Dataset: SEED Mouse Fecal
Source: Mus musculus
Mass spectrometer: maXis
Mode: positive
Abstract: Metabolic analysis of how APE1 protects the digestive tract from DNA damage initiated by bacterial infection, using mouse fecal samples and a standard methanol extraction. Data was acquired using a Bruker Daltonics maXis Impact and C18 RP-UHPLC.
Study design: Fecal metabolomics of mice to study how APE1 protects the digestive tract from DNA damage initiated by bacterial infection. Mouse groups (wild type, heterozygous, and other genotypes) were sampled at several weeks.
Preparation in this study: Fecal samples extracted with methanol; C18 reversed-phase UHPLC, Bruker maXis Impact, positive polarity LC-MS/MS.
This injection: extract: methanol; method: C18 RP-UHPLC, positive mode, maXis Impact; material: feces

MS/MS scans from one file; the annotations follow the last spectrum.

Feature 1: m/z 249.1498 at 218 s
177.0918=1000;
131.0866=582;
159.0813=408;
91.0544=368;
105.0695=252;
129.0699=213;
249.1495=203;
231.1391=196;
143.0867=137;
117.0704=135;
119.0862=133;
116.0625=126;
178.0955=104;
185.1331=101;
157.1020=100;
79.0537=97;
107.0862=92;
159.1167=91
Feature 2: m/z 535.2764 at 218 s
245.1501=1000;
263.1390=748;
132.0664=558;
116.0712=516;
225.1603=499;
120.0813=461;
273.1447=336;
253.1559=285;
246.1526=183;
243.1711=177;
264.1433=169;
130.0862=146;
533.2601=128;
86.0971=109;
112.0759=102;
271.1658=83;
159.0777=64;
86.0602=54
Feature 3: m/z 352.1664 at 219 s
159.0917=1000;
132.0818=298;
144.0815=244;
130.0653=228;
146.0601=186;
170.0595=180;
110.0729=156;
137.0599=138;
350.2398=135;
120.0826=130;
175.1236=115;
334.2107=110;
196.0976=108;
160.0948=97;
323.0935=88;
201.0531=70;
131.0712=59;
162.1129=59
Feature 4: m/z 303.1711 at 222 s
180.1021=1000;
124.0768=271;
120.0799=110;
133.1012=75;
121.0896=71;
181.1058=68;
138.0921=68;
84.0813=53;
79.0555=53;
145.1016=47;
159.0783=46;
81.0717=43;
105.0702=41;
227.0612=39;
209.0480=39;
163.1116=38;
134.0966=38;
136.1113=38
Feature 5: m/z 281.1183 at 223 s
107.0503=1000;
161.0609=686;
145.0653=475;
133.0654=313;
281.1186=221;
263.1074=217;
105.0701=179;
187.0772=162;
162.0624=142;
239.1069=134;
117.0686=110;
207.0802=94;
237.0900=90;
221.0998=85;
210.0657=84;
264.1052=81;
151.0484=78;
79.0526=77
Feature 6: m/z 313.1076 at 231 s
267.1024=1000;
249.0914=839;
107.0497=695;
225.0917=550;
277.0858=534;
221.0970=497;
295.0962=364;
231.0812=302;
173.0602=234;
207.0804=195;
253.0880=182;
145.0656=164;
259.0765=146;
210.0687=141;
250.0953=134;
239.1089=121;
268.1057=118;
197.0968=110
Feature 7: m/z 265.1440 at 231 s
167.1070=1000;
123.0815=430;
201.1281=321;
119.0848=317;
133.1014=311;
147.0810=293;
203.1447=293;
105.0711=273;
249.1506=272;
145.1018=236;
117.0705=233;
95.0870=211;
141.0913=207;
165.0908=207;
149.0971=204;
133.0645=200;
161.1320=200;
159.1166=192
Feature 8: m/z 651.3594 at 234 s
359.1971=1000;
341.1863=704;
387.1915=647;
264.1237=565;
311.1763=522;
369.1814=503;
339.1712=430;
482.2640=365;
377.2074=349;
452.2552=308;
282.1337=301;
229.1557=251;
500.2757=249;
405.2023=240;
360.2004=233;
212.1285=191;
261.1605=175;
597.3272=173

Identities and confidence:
1 (249.1498): Ion C15H21O3+, likely [M+H]+ of C15H20O3; structure open.
Peaks: 79.0537 = C6H7+; 91.0544 = C7H7+; 105.0695 = C8H9+; 107.0862 = C8H11+; 116.0625 = C9H8+•; 117.0704 = C9H9+; 119.0862 = C9H11+; 129.0699 = C10H9+; 131.0866 = C10H11+; 143.0867 = C11H11+; 157.1020 = C12H13+ loss of C3H8O3; 159.0813 = C11H11O+ loss of C4H10O2; 159.1167 = C12H15+ loss of C3H6O3; 177.0918 = C11H13O2+ loss of C4H8O; 185.1331 = C14H17+ loss of CH2O2 + H2O; 231.1391 = C15H19O2+ loss of H2O; 249.1495 = C15H21O3+ (precursor)
2 (535.2764): Ion C26H39N4O8+, likely [M+H]+ of C26H38N4O8; structure open. Likely class: Polypeptides.
Peaks: 86.0602 = C4H8NO+; 86.0971 = C5H12N+; 112.0759 = C6H10NO+; 116.0712 = C5H10NO2+; 120.0813 = C8H10N+; 130.0862 = C6H12NO2+; 132.0664 = C5H10NO3+; 159.0777 = C6H11N2O3+; 225.1603 = C12H21N2O2+; 243.1711 = C12H23N2O3+; 245.1501 = C11H21N2O4+; 253.1559 = C13H21N2O3+; 263.1390 = C14H19N2O3+; 271.1658 = C13H23N2O4+; 273.1447 = C12H21N2O5+
3 (352.1664): Tentative: Trp-Phe (C20H21N3O3, [M+H]+), c1cccc(CC(NC(=O)C(N)Cc2c[nH]c3ccccc23)C(=O)O)c1, or a close isomer.
Peaks: 130.0653 = C9H8N+; 132.0818 = C9H10N+; 144.0815 = C10H10N+; 146.0601 = C9H8NO+; 159.0917 = C10H11N2+
4 (303.1711): The ion is C17H23N2O3+.
Peaks: 79.0555 = C6H7+; 84.0813 = C5H10N+; 105.0702 = C8H9+; 124.0768 = C7H10NO+; 133.1012 = C10H13+; 138.0921 = C8H12NO+; 145.1016 = C11H13+; 180.1021 = C10H14NO2+
5 (281.1183): The ion is C18H17O3+.
Peaks: 105.0701 = C8H9+; 107.0503 = C7H7O+; 133.0654 = C9H9O+; 145.0653 = C10H9O+; 161.0609 = C10H9O2+; 187.0772 = C12H11O2+ loss of C6H6O; 207.0802 = C15H11O+ loss of C3H6O2; 239.1069 = C16H15O2+ loss of C2H2O; 263.1074 = C18H15O2+ loss of H2O; 281.1186 = C18H17O3+ (precursor)
6 (313.1076): Ion C18H17O5+, likely [M+H]+ of C18H16O5; structure open.
Peaks: 107.0497 = C7H7O+; 145.0656 = C10H9O+; 173.0602 = C11H9O2+; 197.0968 = C14H13O+; 207.0804 = C15H11O+; 210.0687 = C14H10O2+•; 221.0970 = C16H13O+ loss of C2H4O4; 225.0917 = C15H13O2+ loss of C3H4O3; 231.0812 = C17H11O+ loss of CH6O4; 239.1089 = C16H15O2+ loss of C2H2O3; 249.0914 = C17H13O2+ loss of CH2O2 + H2O; 253.0880 = C16H13O3+ loss of C2H4O2; 259.0765 = C18H11O2+ loss of 3 H2O; 267.1024 = C17H15O3+ loss of CH2O2; 277.0858 = C18H13O3+ loss of 2 H2O; 295.0962 = C18H15O4+ loss of H2O
7 (265.1440): The ion is C15H21O4+.
Peaks: 105.0711 = C8H9+; 117.0705 = C9H9+; 123.0815 = C8H11O+; 133.0645 = C9H9O+; 133.1014 = C10H13+; 141.0913 = C8H13O2+; 145.1018 = C11H13+; 147.0810 = C10H11O+; 149.0971 = C10H13O+; 159.1166 = C12H15+; 165.0908 = C10H13O2+; 167.1070 = C10H15O2+ loss of C5H6O2; 201.1281 = C14H17O+ loss of CH2O2 + H2O; 203.1447 = C14H19O+ loss of CH2O3
8 (651.3594): Ion C32H51N4O10+, likely [M+H]+ of C32H50N4O10; structure open.
Peaks: 212.1285 = C11H18NO3+; 229.1557 = C11H21N2O3+; 261.1605 = C15H21N2O2+; 264.1237 = C14H18NO4+; 311.1763 = C19H23N2O2+; 339.1712 = C20H23N2O3+; 341.1863 = C20H25N2O3+; 359.1971 = C20H27N2O4+; 369.1814 = C21H25N2O4+; 377.2074 = C20H29N2O5+; 482.2640 = C24H38N2O8+•; 500.2757 = C27H38N3O6+
Chance of each structure for C32H50N4O10 [M+H]+: CC(C)CC(NC(=O)C(Cc1ccccc1)NCC(=O)C(O)C(O)C(O)CO)C(=O)NC(CC(C)C)C(=O)N1CCCC1C(=O)O (in silico): 0.18; not listed: 0.82
